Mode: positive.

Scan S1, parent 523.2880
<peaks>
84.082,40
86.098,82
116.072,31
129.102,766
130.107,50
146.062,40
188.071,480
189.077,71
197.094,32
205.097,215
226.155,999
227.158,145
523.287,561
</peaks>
Not annotated. It comes off at 1.1 min.

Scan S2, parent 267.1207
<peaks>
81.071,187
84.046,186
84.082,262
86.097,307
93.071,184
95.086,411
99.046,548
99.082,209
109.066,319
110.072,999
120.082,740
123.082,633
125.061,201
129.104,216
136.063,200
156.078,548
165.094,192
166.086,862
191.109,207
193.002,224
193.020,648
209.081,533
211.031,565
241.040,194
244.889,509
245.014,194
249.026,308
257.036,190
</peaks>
Not annotated. It comes off at 1.2 min.

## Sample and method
Organism: Homo sapiens
Acquired on: Q Exactive
Preparation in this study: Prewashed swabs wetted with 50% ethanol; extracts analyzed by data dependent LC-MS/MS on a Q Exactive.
Extract: 50% ethanol swab
Material: skin and surface swab
Project: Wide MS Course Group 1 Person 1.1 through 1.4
